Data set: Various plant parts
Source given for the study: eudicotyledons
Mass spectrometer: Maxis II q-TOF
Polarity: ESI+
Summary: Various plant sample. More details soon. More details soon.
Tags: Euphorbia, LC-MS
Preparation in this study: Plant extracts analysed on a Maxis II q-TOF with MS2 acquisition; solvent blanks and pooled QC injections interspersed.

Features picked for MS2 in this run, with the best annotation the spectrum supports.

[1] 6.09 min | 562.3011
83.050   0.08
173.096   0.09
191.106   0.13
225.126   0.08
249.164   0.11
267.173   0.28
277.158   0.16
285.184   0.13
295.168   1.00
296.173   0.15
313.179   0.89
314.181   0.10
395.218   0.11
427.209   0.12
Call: Likely formula C30H40O9 ([M+NH4]+, ion C30H44NO9+). Class: Prenol lipids.

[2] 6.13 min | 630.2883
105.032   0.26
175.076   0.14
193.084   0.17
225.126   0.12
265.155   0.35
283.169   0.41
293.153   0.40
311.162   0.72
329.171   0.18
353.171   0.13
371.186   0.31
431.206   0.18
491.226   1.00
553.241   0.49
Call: Likely formula C33H40O11 ([M+NH4]+, ion C33H44NO11+).

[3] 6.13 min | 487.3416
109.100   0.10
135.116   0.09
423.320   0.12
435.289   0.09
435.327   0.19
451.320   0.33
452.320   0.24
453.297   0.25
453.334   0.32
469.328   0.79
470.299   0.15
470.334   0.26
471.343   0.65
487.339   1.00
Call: Ion formula C30H47O5+; adduct and structure open.

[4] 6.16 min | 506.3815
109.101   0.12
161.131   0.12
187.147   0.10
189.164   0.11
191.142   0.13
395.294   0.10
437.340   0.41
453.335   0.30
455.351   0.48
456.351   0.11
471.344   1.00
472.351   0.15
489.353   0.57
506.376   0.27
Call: Likely formula C30H48O5 ([M+NH4]+, ion C30H52NO5+).

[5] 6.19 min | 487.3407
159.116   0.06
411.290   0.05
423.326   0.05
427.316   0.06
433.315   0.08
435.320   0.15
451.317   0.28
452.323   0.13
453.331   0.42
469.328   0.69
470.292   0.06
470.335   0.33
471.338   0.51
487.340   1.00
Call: Ion formula C30H47O5+; adduct and structure open.

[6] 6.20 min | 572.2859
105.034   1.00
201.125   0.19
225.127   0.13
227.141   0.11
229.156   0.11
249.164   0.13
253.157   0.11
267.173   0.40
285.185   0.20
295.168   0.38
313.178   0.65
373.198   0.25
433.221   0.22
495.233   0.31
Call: Likely formula C31H38O9 ([M+NH4]+, ion C31H42NO9+).

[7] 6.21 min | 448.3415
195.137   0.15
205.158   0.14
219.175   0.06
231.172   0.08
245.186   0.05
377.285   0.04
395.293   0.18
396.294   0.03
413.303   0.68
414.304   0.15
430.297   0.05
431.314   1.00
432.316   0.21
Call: Likely formula C27H42O4 ([M+NH4]+, ion C27H46NO4+).

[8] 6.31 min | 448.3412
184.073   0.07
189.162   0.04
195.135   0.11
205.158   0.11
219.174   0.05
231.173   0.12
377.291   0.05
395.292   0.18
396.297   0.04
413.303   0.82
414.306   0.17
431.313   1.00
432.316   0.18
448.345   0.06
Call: Likely formula C27H42O4 ([M+NH4]+, ion C27H46NO4+).

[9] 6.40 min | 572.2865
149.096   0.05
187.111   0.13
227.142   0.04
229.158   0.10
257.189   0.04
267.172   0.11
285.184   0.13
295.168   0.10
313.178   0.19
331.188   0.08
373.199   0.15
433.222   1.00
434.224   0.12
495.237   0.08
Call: Likely formula C31H38O9 ([M+NH4]+, ion C31H42NO9+).

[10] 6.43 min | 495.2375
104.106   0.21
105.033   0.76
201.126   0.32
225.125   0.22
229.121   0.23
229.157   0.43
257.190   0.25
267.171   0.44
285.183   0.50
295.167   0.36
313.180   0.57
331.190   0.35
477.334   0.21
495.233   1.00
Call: Ion formula C29H35O7+; adduct and structure open.

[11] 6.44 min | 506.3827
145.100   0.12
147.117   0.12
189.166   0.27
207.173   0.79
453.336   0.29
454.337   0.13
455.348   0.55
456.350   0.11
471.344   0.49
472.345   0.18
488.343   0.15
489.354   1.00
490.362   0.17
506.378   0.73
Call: Likely formula C30H48O5 ([M+NH4]+, ion C30H52NO5+).

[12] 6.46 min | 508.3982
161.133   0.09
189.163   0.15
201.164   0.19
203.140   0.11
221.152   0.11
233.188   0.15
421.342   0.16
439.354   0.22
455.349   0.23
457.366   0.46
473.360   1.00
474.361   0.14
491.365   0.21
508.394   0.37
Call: Likely formula C30H50O5 ([M+NH4]+, ion C30H54NO5+).

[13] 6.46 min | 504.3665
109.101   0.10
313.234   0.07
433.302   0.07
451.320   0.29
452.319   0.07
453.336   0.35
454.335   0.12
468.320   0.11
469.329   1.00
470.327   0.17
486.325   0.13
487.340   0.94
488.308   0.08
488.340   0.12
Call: Likely formula C30H46O5 ([M+NH4]+, ion C30H50NO5+).

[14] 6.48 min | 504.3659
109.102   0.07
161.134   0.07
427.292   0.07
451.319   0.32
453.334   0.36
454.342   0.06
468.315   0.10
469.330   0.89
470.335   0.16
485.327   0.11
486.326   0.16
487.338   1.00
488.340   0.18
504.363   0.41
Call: Likely formula C30H46O5 ([M+NH4]+, ion C30H50NO5+).

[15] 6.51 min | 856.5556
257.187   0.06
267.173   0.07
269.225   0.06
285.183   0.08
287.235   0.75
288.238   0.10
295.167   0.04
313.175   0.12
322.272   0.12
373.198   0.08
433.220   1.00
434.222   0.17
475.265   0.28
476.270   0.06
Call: No annotation.

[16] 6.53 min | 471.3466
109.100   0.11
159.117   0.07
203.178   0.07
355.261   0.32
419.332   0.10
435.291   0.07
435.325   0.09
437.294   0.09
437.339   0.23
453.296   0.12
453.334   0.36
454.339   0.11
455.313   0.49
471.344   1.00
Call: Ion formula C30H47O4+; adduct and structure open.

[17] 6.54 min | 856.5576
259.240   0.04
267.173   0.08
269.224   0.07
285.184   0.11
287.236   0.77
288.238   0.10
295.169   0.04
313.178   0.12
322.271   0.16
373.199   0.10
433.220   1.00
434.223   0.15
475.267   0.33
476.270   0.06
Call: Unknown.

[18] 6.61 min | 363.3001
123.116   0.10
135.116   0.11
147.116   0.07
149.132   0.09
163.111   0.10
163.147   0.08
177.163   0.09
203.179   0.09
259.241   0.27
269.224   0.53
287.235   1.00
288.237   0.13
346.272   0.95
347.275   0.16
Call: Ion formula probably C22H39N2O2+.

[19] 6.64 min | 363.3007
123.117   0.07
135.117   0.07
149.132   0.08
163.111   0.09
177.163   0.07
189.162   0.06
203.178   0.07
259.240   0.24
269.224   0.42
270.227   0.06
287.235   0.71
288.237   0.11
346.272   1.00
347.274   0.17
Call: Ion formula probably C22H39N2O2+.

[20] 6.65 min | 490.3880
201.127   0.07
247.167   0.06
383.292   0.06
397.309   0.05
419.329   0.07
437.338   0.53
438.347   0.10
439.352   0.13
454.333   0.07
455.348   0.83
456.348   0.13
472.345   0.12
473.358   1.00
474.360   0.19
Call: Ion formula C30H52NO4+; adduct and structure open.

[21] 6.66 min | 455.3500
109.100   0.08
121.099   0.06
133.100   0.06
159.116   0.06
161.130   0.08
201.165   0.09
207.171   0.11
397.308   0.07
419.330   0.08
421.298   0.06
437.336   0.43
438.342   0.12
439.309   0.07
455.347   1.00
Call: Ion formula C30H47O3+; adduct and structure open.

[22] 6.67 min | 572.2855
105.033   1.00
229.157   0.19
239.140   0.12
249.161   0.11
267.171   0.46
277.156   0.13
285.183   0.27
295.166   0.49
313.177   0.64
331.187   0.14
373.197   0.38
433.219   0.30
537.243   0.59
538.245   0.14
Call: Likely formula C31H38O9 ([M+NH4]+, ion C31H42NO9+).

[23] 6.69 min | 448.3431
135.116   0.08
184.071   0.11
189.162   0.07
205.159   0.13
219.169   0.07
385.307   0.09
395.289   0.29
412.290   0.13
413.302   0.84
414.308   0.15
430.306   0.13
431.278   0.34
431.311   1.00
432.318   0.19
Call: Likely formula C27H42O4 ([M+NH4]+, ion C27H46NO4+).

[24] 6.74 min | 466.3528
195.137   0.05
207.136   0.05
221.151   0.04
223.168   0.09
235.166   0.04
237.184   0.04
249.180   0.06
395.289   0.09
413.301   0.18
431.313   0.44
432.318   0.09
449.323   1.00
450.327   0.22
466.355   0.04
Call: Likely formula C27H44O5 ([M+NH4]+, ion C27H48NO5+).

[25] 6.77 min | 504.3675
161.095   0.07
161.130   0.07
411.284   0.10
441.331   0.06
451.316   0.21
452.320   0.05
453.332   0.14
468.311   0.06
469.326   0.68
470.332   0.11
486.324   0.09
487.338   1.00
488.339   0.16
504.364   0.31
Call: Likely formula C30H46O5 ([M+NH4]+, ion C30H50NO5+).

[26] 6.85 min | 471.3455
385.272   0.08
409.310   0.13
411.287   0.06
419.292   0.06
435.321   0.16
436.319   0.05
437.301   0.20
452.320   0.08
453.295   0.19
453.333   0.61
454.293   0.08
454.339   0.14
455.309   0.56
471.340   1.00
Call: Ion formula C30H47O4+; adduct and structure open.
Structure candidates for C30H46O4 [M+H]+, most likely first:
- enoxolone, CC1(C(=O)O)CCC2(C)CCC3(C)C(=CC(=O)C4C5(C)CCC(O)C(C)(C)C5CCC43C)C2C1 (0.12)
- something else (0.88)

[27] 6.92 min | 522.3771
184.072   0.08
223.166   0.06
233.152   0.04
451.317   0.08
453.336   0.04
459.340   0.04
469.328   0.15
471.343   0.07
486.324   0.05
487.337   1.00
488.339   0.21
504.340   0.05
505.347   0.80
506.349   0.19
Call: Likely formula C30H48O6 ([M+NH4]+, ion C30H52NO6+).

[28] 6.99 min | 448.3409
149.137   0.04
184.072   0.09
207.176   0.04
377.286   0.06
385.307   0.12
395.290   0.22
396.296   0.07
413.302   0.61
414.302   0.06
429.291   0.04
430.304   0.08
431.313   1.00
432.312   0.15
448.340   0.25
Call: Ion formula C27H46NO4+; adduct and structure open.

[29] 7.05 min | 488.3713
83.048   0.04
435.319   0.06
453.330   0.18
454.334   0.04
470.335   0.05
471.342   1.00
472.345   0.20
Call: Likely formula C30H46O4 ([M+NH4]+, ion C30H50NO4+).

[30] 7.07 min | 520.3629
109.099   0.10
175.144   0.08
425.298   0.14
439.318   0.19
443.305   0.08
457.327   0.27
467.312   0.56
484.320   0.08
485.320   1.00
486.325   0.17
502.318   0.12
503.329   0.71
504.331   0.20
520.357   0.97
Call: Likely formula C30H46O6 ([M+NH4]+, ion C30H50NO6+).

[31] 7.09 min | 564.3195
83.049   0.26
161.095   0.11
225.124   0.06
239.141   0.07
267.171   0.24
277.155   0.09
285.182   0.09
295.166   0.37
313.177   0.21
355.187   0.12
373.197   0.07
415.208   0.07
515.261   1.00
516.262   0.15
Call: Likely formula C30H42O9 ([M+NH4]+, ion C30H46NO9+). Class: Prenol lipids.
Structure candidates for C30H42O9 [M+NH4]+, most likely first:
- CC=C(C)C(=O)OC1C(C)=CC23OC2(CC(C)C3OC(C)=O)C(=O)C(C)C(OC(C)=O)C2C(C1OC)C2(C)C (0.12)
- CC=C(C)C(=O)OC1C(C)C(=O)C23CC(C)C(OC(C)=O)C2(C=C(C)C(OC(C)=O)C(OC)C2C1C2(C)C)O3 (in silico) (0.05)
- something else (0.83)

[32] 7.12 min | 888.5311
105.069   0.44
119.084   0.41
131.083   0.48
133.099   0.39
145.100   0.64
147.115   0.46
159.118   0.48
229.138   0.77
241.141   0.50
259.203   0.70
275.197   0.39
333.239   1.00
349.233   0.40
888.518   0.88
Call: No confident match or formula.

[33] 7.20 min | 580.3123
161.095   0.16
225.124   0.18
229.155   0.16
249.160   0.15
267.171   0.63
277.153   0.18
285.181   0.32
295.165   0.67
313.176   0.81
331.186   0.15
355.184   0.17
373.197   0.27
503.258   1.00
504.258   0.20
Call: Likely formula C30H42O10 ([M+NH4]+, ion C30H46NO10+). Class: Prenol lipids.
